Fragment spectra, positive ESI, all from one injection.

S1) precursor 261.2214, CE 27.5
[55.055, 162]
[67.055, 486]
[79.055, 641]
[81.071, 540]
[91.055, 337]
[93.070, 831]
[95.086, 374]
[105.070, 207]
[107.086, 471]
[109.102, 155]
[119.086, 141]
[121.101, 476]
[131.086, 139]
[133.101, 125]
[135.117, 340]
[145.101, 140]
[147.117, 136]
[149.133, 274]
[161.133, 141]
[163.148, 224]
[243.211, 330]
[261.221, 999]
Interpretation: Ion formula C18H29O+; adduct and structure open.
Assigned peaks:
261.221 C18H29O+ (precursor)
243.211 C18H27+ (H2O lost)
163.148 C12H19+ (C6H10O lost)
161.133 C12H17+ (C6H12O lost)
149.133 C11H17+ (C7H12O lost)
147.117 C11H15+ (C7H14O lost)
145.101 C11H13+ (C7H16O lost)
135.117 C10H15+ (C8H14O lost)
133.101 C10H13+ (C8H16O lost)
131.086 C10H11+ (C8H18O lost)
121.101 C9H13+ (C9H16O lost)
119.086 C9H11+ (C9H18O lost)
109.102 C8H13+ (C10H16O lost)
107.086 C8H11+ (C10H18O lost)
105.070 C8H9+ (C10H20O lost)
95.086 C7H11+ (C11H18O lost)
93.070 C7H9+ (C11H20O lost)
91.055 C7H7+ (C11H22O lost)
81.071 C6H9+ (C12H20O lost)
79.055 C6H7+ (C12H22O lost)
67.055 C5H7+ (C13H22O lost)
55.055 C4H7+

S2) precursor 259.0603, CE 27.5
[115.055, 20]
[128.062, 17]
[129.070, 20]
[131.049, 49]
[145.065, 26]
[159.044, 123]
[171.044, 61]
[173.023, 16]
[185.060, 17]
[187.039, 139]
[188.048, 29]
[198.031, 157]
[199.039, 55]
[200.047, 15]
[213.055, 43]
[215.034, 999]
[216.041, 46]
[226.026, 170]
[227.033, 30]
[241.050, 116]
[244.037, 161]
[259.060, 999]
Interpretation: Ion C14H11O5+, likely [M+H]+ of C14H10O5; structure open.
Candidates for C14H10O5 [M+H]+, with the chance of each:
2-(9-methoxy-7-oxofuro[3,2-g]chromen-4-yl)acetaldehyde, COc1c2occc2c(CC=O)c2ccc(=O)oc12, p=0.07
5,6-Dimethoxynaphtol[2,3-b]furan-4,9-dione, COc1ccc2c(c1OC)C(=O)c1ccoc1C2=O, p=0.04
4,9-dimethoxybenzo[f][2]benzofuran-1,3-dione, COc1c2c(c(OC)c3ccccc13)C(=O)OC2=O, p=0.04
not listed, p=0.85
Assigned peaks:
259.060 C14H11O5+ (precursor)
244.037 C13H8O5+•
241.050 C14H9O4+ (H2O lost)
215.034 C12H7O4+ (C2H4O lost)
213.055 C13H9O3+ (CH2O2 lost)
199.039 C12H7O3+ (C2H4O2 lost)
187.039 C11H7O3+ (C3H4O2 lost)
171.044 C11H7O2+ (C3H4O3 lost)
159.044 C10H7O2+ (C4H4O3 lost)
131.049 C9H7O+ (C5H4O4 lost)

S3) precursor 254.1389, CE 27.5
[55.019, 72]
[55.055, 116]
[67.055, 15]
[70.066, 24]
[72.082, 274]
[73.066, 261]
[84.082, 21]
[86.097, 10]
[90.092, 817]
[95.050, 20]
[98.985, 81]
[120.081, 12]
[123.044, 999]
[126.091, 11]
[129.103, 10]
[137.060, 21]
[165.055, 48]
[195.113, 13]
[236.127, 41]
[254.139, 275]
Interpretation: Ion C13H20NO4+, likely [M+H]+ of C13H19NO4; structure open. Likely class: Phenols.
Assigned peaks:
254.139 C13H20NO4+ (precursor)
165.055 C9H9O3+ (C4H11NO lost)
123.044 C7H7O2+ (C6H13NO2 lost)
90.092 C4H12NO+ (C9H8O3 lost)
73.066 C4H9O+ (C9H11NO3 lost)
72.082 C4H10N+ (C9H10O4 lost)
55.055 C4H7+ (C9H13NO4 lost)
55.019 C3H3O+ (C10H17NO3 lost)

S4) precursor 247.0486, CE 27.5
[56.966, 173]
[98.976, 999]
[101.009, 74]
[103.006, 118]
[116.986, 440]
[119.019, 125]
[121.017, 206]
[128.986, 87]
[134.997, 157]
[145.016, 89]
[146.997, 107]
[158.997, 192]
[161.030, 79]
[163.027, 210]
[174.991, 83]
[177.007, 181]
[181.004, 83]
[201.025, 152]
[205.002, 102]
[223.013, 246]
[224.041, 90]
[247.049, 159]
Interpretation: Unassigned.

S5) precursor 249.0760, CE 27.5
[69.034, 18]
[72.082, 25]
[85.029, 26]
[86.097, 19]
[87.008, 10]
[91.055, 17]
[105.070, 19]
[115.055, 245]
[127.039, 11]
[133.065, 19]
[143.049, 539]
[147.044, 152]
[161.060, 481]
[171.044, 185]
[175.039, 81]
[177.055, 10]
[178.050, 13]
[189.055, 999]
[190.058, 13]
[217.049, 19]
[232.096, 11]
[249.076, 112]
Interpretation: Ion formula C13H13O5+; adduct and structure open.
Assigned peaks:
249.076 C13H13O5+ (precursor)
189.055 C11H9O3+ (C2H4O2 lost)
175.039 C10H7O3+ (C3H6O2 lost)
171.044 C11H7O2+ (C2H6O3 lost)
161.060 C10H9O2+ (C3H4O3 lost)
147.044 C9H7O2+ (C4H6O3 lost)
143.049 C10H7O+ (C3H6O4 lost)
115.055 C9H7+ (C4H6O5 lost)

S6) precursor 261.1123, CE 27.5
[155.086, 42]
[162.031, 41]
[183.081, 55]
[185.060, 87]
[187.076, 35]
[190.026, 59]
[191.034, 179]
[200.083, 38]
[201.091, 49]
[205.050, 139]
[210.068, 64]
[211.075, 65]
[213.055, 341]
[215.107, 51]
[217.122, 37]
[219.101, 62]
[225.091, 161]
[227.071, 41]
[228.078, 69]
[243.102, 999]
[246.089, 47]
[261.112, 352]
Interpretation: Ion formula C15H17O4+; adduct and structure open. Likely class: Benzopyrans.
Assigned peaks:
261.112 C15H17O4+ (precursor)
243.102 C15H15O3+ (H2O lost)
227.071 C14H11O3+ (CH6O lost)
225.091 C15H13O2+ (2 H2O lost)
219.101 C13H15O3+ (C2H2O lost)
215.107 C14H15O2+ (CH2O2 lost)
213.055 C13H9O3+ (C2H8O lost)
211.075 C14H11O2+ (CH6O2 lost)
205.050 C11H9O4+ (C4H8 lost)
201.091 C13H13O2+ (C2H4O2 lost)
191.034 C10H7O4+ (C5H10 lost)
185.060 C12H9O2+ (C3H8O2 lost)
183.081 C13H11O+ (C2H6O3 lost)
155.086 C12H11+ (C3H6O4 lost)

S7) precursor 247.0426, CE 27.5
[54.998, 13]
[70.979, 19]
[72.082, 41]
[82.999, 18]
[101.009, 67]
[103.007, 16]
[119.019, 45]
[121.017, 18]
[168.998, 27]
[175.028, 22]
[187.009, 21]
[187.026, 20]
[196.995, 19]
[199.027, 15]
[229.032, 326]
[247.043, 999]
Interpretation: Not annotated.

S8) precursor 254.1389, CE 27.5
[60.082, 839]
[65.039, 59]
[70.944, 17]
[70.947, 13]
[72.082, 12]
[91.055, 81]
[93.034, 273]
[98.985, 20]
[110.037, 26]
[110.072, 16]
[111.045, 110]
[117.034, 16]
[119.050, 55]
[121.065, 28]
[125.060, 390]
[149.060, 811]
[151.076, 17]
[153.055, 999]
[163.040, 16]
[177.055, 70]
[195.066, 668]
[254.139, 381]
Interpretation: Ion formula C13H20NO4+; adduct and structure open.
Assigned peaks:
254.139 C13H20NO4+ (precursor)
195.066 C10H11O4+ (C3H9N lost)
177.055 C10H9O3+ (C3H11NO lost)
153.055 C8H9O3+ (C5H11NO lost)
149.060 C9H9O2+ (C4H11NO2 lost)
125.060 C7H9O2+ (C6H11NO2 lost)
119.050 C8H7O+ (C5H13NO3 lost)
111.045 C6H7O2+ (C7H13NO2 lost)
93.034 C6H5O+ (C7H15NO3 lost)
91.055 C7H7+ (C6H13NO4 lost)
65.039 C5H5+ (C8H15NO4 lost)
60.082 C3H10N+ (C10H10O4 lost)

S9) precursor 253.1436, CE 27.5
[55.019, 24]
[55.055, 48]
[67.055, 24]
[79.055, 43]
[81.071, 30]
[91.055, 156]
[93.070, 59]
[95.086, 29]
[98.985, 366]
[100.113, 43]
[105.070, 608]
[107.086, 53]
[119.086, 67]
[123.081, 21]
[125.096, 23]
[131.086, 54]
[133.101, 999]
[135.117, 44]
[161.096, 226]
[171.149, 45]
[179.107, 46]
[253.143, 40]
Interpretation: Ion formula C14H21O4+; adduct and structure open.
Assigned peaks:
253.143 C14H21O4+ (precursor)
179.107 C11H15O2+ (C3H6O2 lost)
161.096 C11H13O+ (C3H8O3 lost)
135.117 C10H15+ (C4H6O4 lost)
133.101 C10H13+ (C4H8O4 lost)
131.086 C10H11+ (C4H10O4 lost)
119.086 C9H11+ (C5H10O4 lost)
107.086 C8H11+ (C6H10O4 lost)
105.070 C8H9+ (C6H12O4 lost)
93.070 C7H9+ (C7H12O4 lost)
91.055 C7H7+ (C7H14O4 lost)
79.055 C6H7+ (C8H14O4 lost)
55.055 C4H7+ (C10H14O4 lost)

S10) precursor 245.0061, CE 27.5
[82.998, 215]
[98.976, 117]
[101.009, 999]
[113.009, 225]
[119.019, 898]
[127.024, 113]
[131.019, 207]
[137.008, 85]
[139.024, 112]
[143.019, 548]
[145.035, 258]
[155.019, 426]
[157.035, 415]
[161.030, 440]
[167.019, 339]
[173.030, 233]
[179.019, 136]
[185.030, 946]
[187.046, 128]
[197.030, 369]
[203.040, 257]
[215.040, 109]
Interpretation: Unknown.

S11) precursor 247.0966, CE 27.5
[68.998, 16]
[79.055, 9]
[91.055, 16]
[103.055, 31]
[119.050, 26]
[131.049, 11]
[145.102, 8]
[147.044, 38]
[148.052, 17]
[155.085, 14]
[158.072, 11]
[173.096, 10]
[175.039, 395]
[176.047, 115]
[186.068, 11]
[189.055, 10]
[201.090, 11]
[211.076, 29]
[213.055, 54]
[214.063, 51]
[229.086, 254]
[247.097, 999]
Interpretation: [M+H]+ of Marmesin (C14H14O4); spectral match. CC(C)(O)C1Cc2cc3ccc(=O)oc3cc2O1. (Phenylpropanoids and polyketides > Coumarins and derivatives).
Assigned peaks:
247.097 C14H15O4+ (precursor)
229.086 C14H13O3+ (H2O lost)
214.063 C13H10O3+•
213.055 C13H9O3+ (CH6O lost)
211.076 C14H11O2+ (2 H2O lost)
201.090 C13H13O2+ (CH2O2 lost)
189.055 C11H9O3+ (C3H6O lost)
176.047 C10H8O3+•
175.039 C10H7O3+ (C4H8O lost)
173.096 C12H13O+ (C2H2O3 lost)
155.085 C12H11+ (C2H4O4 lost)
147.044 C9H7O2+ (C5H8O2 lost)
145.102 C11H13+ (C3H2O4 lost)
131.049 C9H7O+ (C5H8O3 lost)
119.050 C8H7O+ (C6H8O3 lost)
103.055 C8H7+ (C6H8O4 lost)
91.055 C7H7+ benzyl/tropylium
79.055 C6H7+ (C8H8O4 lost)
68.998 C3HO2+ (C11H14O2 lost)

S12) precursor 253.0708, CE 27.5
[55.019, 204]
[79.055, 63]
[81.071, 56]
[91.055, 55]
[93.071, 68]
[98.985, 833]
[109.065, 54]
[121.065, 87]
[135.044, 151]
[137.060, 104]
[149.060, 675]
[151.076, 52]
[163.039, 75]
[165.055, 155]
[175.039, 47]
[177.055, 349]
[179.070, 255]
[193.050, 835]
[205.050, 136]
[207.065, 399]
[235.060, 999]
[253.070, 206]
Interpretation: Ion C12H13O6+, likely [M+H]+ of C12H12O6; structure open.
Candidates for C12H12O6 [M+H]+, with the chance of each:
3-(2,6-diformyl-3-hydroxy-4-methoxyphenyl)propanoic acid, COc1cc(C=O)c(CCC(=O)O)c(C=O)c1O, p=0.05
COc1cc2c(c3c1OCO3)C(=O)OC(C)C2O (in silico), p=0.04
COc1c(C)c(O)c(C=O)c2c1C(=O)OC2OC, p=0.04
not listed, p=0.87
Assigned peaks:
253.070 C12H13O6+ (precursor)
235.060 C12H11O5+ (H2O lost)
207.065 C11H11O4+ (CH2O2 lost)
205.050 C11H9O4+ (CH4O2 lost)
193.050 C10H9O4+ (C2H4O2 lost)
179.070 C10H11O3+ (C2H2O3 lost)
177.055 C10H9O3+ (C2H4O3 lost)
175.039 C10H7O3+ (C2H6O3 lost)
165.055 C9H9O3+ (C3H4O3 lost)
163.039 C9H7O3+ (C3H6O3 lost)
151.076 C9H11O2+ (C3H2O4 lost)
149.060 C9H9O2+ (C3H4O4 lost)
137.060 C8H9O2+ (C4H4O4 lost)
135.044 C8H7O2+ (C4H6O4 lost)
121.065 C8H9O+ (C4H4O5 lost)
109.065 C7H9O+ (C5H4O5 lost)
93.071 C7H9+ (C5H4O6 lost)
91.055 C7H7+ (C5H6O6 lost)
81.071 C6H9+ (C6H4O6 lost)
79.055 C6H7+ (C6H6O6 lost)
55.019 C3H3O+ (C9H10O5 lost)

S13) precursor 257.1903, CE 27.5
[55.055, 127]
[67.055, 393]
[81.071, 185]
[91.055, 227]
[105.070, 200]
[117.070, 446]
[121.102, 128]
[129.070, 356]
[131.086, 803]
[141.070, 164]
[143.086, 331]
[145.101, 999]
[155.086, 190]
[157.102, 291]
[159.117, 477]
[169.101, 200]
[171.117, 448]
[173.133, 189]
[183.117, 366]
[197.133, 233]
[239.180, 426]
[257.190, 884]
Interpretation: Ion formula C18H25O+; adduct and structure open.
Assigned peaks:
257.190 C18H25O+ (precursor)
239.180 C18H23+ (H2O lost)
197.133 C15H17+ (C3H8O lost)
183.117 C14H15+ (C4H10O lost)
173.133 C13H17+ (C5H8O lost)
171.117 C13H15+ (C5H10O lost)
169.101 C13H13+ (C5H12O lost)
159.117 C12H15+ (C6H10O lost)
157.102 C12H13+ (C6H12O lost)
155.086 C12H11+ (C6H14O lost)
145.101 C11H13+ (C7H12O lost)
143.086 C11H11+ (C7H14O lost)
141.070 C11H9+ (C7H16O lost)
131.086 C10H11+ (C8H14O lost)
129.070 C10H9+ (C8H16O lost)
121.102 C9H13+ (C9H12O lost)
117.070 C9H9+ (C9H16O lost)
105.070 C8H9+ (C10H16O lost)
91.055 C7H7+ (C11H18O lost)
81.071 C6H9+ (C12H16O lost)
67.055 C5H7+ (C13H18O lost)
55.055 C4H7+

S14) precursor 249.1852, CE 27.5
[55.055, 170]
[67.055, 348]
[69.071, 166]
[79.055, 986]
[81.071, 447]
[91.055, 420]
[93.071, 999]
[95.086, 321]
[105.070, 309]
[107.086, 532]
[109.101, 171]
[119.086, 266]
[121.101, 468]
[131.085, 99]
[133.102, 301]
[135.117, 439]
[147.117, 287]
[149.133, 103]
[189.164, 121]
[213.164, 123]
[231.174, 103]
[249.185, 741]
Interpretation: Ion formula C16H25O2+; adduct and structure open.
Assigned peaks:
249.185 C16H25O2+ (precursor)
213.164 C16H21+ (2 H2O lost)
189.164 C14H21+ (C2H4O2 lost)
149.133 C11H17+ (C5H8O2 lost)
147.117 C11H15+ (C5H10O2 lost)
135.117 C10H15+ (C6H10O2 lost)
133.102 C10H13+ (C6H12O2 lost)
131.085 C10H11+ (C6H14O2 lost)
121.101 C9H13+ (C7H12O2 lost)
119.086 C9H11+ (C7H14O2 lost)
109.101 C8H13+ (C8H12O2 lost)
107.086 C8H11+ (C8H14O2 lost)
105.070 C8H9+ (C8H16O2 lost)
95.086 C7H11+ (C9H14O2 lost)
93.071 C7H9+ (C9H16O2 lost)
91.055 C7H7+ (C9H18O2 lost)
81.071 C6H9+ (C10H16O2 lost)
79.055 C6H7+ (C10H18O2 lost)
69.071 C5H9+ (C11H16O2 lost)
67.055 C5H7+ (C11H18O2 lost)
55.055 C4H7+ (C12H18O2 lost)

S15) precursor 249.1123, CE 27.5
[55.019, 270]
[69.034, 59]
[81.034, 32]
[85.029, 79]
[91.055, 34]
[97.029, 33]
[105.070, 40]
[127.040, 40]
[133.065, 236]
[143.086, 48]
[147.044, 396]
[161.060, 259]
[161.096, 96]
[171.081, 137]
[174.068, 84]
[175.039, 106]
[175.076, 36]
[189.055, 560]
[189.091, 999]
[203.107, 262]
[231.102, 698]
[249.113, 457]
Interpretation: Ion formula C14H17O4+; adduct and structure open.
Assigned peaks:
249.113 C14H17O4+ (precursor)
231.102 C14H15O3+ (H2O lost)
203.107 C13H15O2+ (CH2O2 lost)
189.091 C12H13O2+ (C2H4O2 lost)
189.055 C11H9O3+ (C3H8O lost)
175.039 C10H7O3+ (C4H10O lost)
171.081 C12H11O+ (C2H6O3 lost)
161.096 C11H13O+ (C3H4O3 lost)
161.060 C10H9O2+ (C4H8O2 lost)
147.044 C9H7O2+ (C5H10O2 lost)
143.086 C11H11+ (C3H6O4 lost)
133.065 C9H9O+ (C5H8O3 lost)
127.040 C6H7O3+ (C8H10O lost)
105.070 C8H9+ (C6H8O4 lost)
85.029 C4H5O2+ (C10H12O2 lost)
69.034 C4H5O+ (C10H12O3 lost)
55.019 C3H3O+ (C11H14O3 lost)

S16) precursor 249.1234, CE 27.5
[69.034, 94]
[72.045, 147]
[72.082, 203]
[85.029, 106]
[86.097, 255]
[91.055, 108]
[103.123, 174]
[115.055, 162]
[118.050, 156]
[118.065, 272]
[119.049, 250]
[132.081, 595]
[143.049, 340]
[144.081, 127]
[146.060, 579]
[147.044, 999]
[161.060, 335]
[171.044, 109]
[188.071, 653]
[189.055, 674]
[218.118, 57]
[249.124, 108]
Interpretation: Ion C13H17N2O3+, likely [M+H]+ of C13H16N2O3; structure open.
Candidates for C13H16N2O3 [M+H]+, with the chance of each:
O=C(O)C(Cc1c[nH]c2ccccc12)NCCO (in silico), p=0.21
not listed, p=0.79
Assigned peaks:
249.124 C13H17N2O3+ (precursor)
189.055 C11H9O3+ (C2H8N2 lost)
188.071 C11H10NO2+ (C2H7NO lost)
171.044 C11H7O2+ (C2H10N2O lost)
161.060 C10H9O2+ (C3H8N2O lost)
147.044 C9H7O2+ (C4H10N2O lost)
146.060 C9H8NO+ (C4H9NO2 lost)
144.081 C10H10N+ (C3H7NO3 lost)
143.049 C10H7O+ (C3H10N2O2 lost)
132.081 C9H10N+ (C4H7NO3 lost)
119.049 C8H7O+ (C5H10N2O2 lost)
118.065 C8H8N+ (C5H9NO3 lost)
118.050 C4H8NO3+ (C9H9N lost)
115.055 C9H7+ (C4H10N2O3 lost)
91.055 C7H7+ (C6H10N2O3 lost)
86.097 C5H12N+ (C8H5NO3 lost)
85.029 C4H5O2+ (C9H12N2O lost)
72.082 C4H10N+ (C9H7NO3 lost)
72.045 C3H6NO+ (C10H11NO2 lost)
69.034 C4H5O+ (C9H12N2O2 lost)

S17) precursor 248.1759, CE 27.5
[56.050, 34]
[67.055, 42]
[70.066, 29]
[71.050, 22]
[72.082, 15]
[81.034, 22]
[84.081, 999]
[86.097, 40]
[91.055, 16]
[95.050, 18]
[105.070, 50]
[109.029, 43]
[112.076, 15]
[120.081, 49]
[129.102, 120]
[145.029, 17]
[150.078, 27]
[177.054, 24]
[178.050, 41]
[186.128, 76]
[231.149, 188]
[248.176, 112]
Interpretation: Tentative composition C14H22N3O+.
Candidates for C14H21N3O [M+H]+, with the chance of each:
2,6-diamino-1-(1,3-dihydroisoindol-2-yl)hexan-1-one, NCCCCC(N)C(=O)N1Cc2ccccc2C1, p=0.07
NCCCCC(N)C(=O)NC=Cc1ccccc1 (in silico), p=0.05
not listed, p=0.88
Assigned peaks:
248.176 C14H22N3O+ (precursor)
231.149 C14H19N2O+ (NH3 lost)
186.128 C13H16N+ (CH6N2O lost)
129.102 C6H13N2O+ (C8H9N lost)
120.081 C8H10N+ (C6H12N2O lost)
105.070 C8H9+ (C6H13N3O lost)
86.097 C5H12N+ (C9H10N2O lost)
84.081 C5H10N+ (C9H12N2O lost)
67.055 C5H7+ (C9H15N3O lost)

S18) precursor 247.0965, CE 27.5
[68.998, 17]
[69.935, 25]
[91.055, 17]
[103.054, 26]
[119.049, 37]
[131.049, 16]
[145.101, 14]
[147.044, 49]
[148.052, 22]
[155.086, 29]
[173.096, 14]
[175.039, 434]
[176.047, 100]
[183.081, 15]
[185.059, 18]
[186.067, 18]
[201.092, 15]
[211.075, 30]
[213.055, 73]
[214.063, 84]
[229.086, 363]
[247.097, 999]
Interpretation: [M+H]+ of Marmesin (C14H14O4); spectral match. CC(C)(O)C1Cc2cc3ccc(=O)oc3cc2O1.
Assigned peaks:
247.097 C14H15O4+ (precursor)
229.086 C14H13O3+ (H2O lost)
214.063 C13H10O3+•
213.055 C13H9O3+ (CH6O lost)
211.075 C14H11O2+ (2 H2O lost)
201.092 C13H13O2+ (CH2O2 lost)
185.059 C12H9O2+ (C2H6O2 lost)
183.081 C13H11O+ (CH2O2 + H2O lost)
176.047 C10H8O3+•
175.039 C10H7O3+ (C4H8O lost)
173.096 C12H13O+ (C2H2O3 lost)
155.086 C12H11+ (C2H4O4 lost)
147.044 C9H7O2+ (C5H8O2 lost)
145.101 C11H13+ (C3H2O4 lost)
131.049 C9H7O+ (C5H8O3 lost)
119.049 C8H7O+ (C6H8O3 lost)
103.054 C8H7+ (C6H8O4 lost)
91.055 C7H7+ benzyl/tropylium
68.998 C3HO2+ (C11H14O2 lost)

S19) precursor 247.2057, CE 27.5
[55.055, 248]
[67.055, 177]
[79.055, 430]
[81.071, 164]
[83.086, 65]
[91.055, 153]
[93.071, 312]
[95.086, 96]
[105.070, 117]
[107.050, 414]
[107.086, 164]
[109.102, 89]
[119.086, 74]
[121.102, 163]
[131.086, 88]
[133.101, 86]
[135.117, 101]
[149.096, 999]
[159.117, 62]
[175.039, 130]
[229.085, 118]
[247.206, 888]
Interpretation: Ion formula C17H27O+; adduct and structure open.
Assigned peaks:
247.206 C17H27O+ (precursor)
159.117 C12H15+ (C5H12O lost)
149.096 C10H13O+ (C7H14 lost)
135.117 C10H15+ (C7H12O lost)
133.101 C10H13+ (C7H14O lost)
131.086 C10H11+ (C7H16O lost)
121.102 C9H13+ (C8H14O lost)
119.086 C9H11+ (C8H16O lost)
109.102 C8H13+ (C9H14O lost)
107.086 C8H11+ (C9H16O lost)
107.050 C7H7O+ (C10H20 lost)
105.070 C8H9+ (C9H18O lost)
95.086 C7H11+ (C10H16O lost)
93.071 C7H9+ (C10H18O lost)
91.055 C7H7+ (C10H20O lost)
83.086 C6H11+ (C11H16O lost)
81.071 C6H9+ (C11H18O lost)
79.055 C6H7+ (C11H20O lost)
67.055 C5H7+ (C12H20O lost)
55.055 C4H7+ (C13H20O lost)

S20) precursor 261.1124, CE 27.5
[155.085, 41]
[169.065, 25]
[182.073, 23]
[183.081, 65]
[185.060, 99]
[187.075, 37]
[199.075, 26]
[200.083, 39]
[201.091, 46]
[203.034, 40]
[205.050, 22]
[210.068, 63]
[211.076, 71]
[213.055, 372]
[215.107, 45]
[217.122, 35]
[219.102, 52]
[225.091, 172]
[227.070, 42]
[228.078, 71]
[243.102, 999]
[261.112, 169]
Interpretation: Ion formula C15H17O4+; adduct and structure open.
Assigned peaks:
261.112 C15H17O4+ (precursor)
243.102 C15H15O3+ (H2O lost)
227.070 C14H11O3+ (CH6O lost)
225.091 C15H13O2+ (2 H2O lost)
219.102 C13H15O3+ (C2H2O lost)
215.107 C14H15O2+ (CH2O2 lost)
213.055 C13H9O3+ (C2H8O lost)
211.076 C14H11O2+ (CH6O2 lost)
203.034 C11H7O4+ (C4H10 lost)
201.091 C13H13O2+ (C2H4O2 lost)
185.060 C12H9O2+ (C3H8O2 lost)
183.081 C13H11O+ (C2H6O3 lost)
155.085 C12H11+ (C3H6O4 lost)

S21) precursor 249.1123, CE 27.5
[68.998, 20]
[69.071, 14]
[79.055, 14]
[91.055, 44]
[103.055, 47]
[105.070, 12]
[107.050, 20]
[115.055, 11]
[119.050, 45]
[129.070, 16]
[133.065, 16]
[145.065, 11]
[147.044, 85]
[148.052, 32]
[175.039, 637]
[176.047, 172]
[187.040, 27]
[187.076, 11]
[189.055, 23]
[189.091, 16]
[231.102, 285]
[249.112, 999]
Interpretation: Level 3: related to the [M+H]+ ion of Marmesin, CC(C)(O)C1Cc2cc3ccc(=O)oc3cc2O1, with +H2 (+2.0157 Da). So [M+H]+ of C14H16O4. Likely change: two more hydrogens (a reduced form). Treat the relationship as a lead only.
Assigned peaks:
249.112 C14H17O4+ (precursor)
231.102 C14H15O3+ (H2O lost)
189.091 C12H13O2+ (C2H4O2 lost)
189.055 C11H9O3+ (C3H8O lost)
187.076 C12H11O2+ (C2H6O2 lost)
176.047 C10H8O3+•
175.039 C10H7O3+ (C4H10O lost)
147.044 C9H7O2+ (C5H10O2 lost)
145.065 C10H9O+ (C4H8O3 lost)
133.065 C9H9O+ (C5H8O3 lost)
129.070 C10H9+ (C4H8O4 lost)
119.050 C8H7O+ (C6H10O3 lost)
115.055 C9H7+ (C5H10O4 lost)
107.050 C7H7O+ (C7H10O3 lost)
105.070 C8H9+ (C6H8O4 lost)
103.055 C8H7+ (C6H10O4 lost)
91.055 C7H7+ (C7H10O4 lost)
79.055 C6H7+ (C8H10O4 lost)

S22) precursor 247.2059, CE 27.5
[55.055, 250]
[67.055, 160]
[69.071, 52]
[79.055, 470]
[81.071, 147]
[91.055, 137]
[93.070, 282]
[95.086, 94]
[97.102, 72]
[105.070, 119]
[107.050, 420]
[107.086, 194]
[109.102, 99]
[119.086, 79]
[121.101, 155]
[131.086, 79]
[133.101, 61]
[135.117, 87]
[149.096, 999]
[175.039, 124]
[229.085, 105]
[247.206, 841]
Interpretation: Ion formula C17H27O+; adduct and structure open.
Assigned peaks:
247.206 C17H27O+ (precursor)
149.096 C10H13O+ (C7H14 lost)
135.117 C10H15+ (C7H12O lost)
133.101 C10H13+ (C7H14O lost)
131.086 C10H11+ (C7H16O lost)
121.101 C9H13+ (C8H14O lost)
119.086 C9H11+ (C8H16O lost)
109.102 C8H13+ (C9H14O lost)
107.086 C8H11+ (C9H16O lost)
107.050 C7H7O+ (C10H20 lost)
105.070 C8H9+ (C9H18O lost)
97.102 C7H13+ (C10H14O lost)
95.086 C7H11+ (C10H16O lost)
93.070 C7H9+ (C10H18O lost)
91.055 C7H7+ (C10H20O lost)
81.071 C6H9+ (C11H18O lost)
79.055 C6H7+ (C11H20O lost)
69.071 C5H9+ (C12H18O lost)
67.055 C5H7+ (C12H20O lost)
55.055 C4H7+ (C13H20O lost)

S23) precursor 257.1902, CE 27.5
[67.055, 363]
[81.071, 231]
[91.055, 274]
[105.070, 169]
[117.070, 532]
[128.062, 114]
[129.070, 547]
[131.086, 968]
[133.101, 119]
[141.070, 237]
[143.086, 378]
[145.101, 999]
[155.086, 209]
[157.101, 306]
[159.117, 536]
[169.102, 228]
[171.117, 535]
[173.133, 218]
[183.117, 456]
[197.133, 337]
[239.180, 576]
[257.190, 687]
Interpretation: Ion formula C18H25O+; adduct and structure open.
Assigned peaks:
257.190 C18H25O+ (precursor)
239.180 C18H23+ (H2O lost)
197.133 C15H17+ (C3H8O lost)
183.117 C14H15+ (C4H10O lost)
173.133 C13H17+ (C5H8O lost)
171.117 C13H15+ (C5H10O lost)
169.102 C13H13+ (C5H12O lost)
159.117 C12H15+ (C6H10O lost)
157.101 C12H13+ (C6H12O lost)
155.086 C12H11+ (C6H14O lost)
145.101 C11H13+ (C7H12O lost)
143.086 C11H11+ (C7H14O lost)
141.070 C11H9+ (C7H16O lost)
133.101 C10H13+ (C8H12O lost)
131.086 C10H11+ (C8H14O lost)
129.070 C10H9+ (C8H16O lost)
128.062 C10H8+•
117.070 C9H9+ (C9H16O lost)
105.070 C8H9+ (C10H16O lost)
91.055 C7H7+ (C11H18O lost)
81.071 C6H9+ (C12H16O lost)
67.055 C5H7+ (C13H18O lost)

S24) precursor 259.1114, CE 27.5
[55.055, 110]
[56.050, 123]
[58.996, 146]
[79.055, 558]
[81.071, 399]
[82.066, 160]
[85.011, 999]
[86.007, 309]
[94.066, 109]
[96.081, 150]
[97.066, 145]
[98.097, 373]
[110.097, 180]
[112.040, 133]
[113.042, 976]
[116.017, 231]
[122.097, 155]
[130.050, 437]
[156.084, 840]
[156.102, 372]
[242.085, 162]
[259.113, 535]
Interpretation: Ion C11H19N2O3S+, likely [M+H]+ of C11H18N2O3S; structure open.
Assigned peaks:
259.113 C11H19N2O3S+ (precursor)
242.085 C11H16NO3S+ (NH3 lost)
156.102 C8H14NO2+ (C3H5NOS lost)
156.084 C8H14NS+ (C3H5NO3 lost)
130.050 C5H8NO3+ (C6H11NS lost)
122.097 C8H12N+ (C3H7NO3S lost)
116.017 C4H6NOS+ (C7H13NO2 lost)
113.042 C6H9S+ (C5H10N2O3 lost)
112.040 C5H6NO2+ (C6H13NOS lost)
110.097 C7H12N+ (C4H7NO3S lost)
98.097 C6H12N+ (C5H7NO3S lost)
97.066 C6H9O+ (C5H10N2O2S lost)
96.081 C6H10N+ (C5H9NO3S lost)
94.066 C6H8N+ (C5H11NO3S lost)
86.007 C3H4NS+ (C8H15NO3 lost)
85.011 C4H5S+ (C7H14N2O3 lost)
82.066 C5H8N+ (C6H11NO3S lost)
81.071 C6H9+ (C5H10N2O3S lost)
79.055 C6H7+ (C5H12N2O3S lost)
58.996 C2H3S+
56.050 C3H6N+
55.055 C4H7+

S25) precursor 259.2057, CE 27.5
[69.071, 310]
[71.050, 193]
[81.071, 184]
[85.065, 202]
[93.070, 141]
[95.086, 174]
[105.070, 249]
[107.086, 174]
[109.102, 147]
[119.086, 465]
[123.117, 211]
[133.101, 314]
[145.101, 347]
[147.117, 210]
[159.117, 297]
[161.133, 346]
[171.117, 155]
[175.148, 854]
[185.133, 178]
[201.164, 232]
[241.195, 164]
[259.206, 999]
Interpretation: Ion formula C18H27O+; adduct and structure open. Likely class: Prenol lipids.
Assigned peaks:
259.206 C18H27O+ (precursor)
241.195 C18H25+ (H2O lost)
201.164 C15H21+ (C3H6O lost)
185.133 C14H17+ (C4H10O lost)
175.148 C13H19+ (C5H8O lost)
171.117 C13H15+ (C5H12O lost)
161.133 C12H17+ (C6H10O lost)
159.117 C12H15+ (C6H12O lost)
147.117 C11H15+ (C7H12O lost)
145.101 C11H13+ (C7H14O lost)
133.101 C10H13+ (C8H14O lost)
123.117 C9H15+ (C9H12O lost)
119.086 C9H11+ (C9H16O lost)
109.102 C8H13+ (C10H14O lost)
107.086 C8H11+ (C10H16O lost)
105.070 C8H9+ (C10H18O lost)
95.086 C7H11+ (C11H16O lost)
93.070 C7H9+ (C11H18O lost)
85.065 C5H9O+ (C13H18 lost)
81.071 C6H9+ (C12H18O lost)
71.050 C4H7O+ (C14H20 lost)
69.071 C5H9+ (C13H18O lost)

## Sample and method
Source given for the study: Ficus carica
MS platform: Q Exactive
Dataset: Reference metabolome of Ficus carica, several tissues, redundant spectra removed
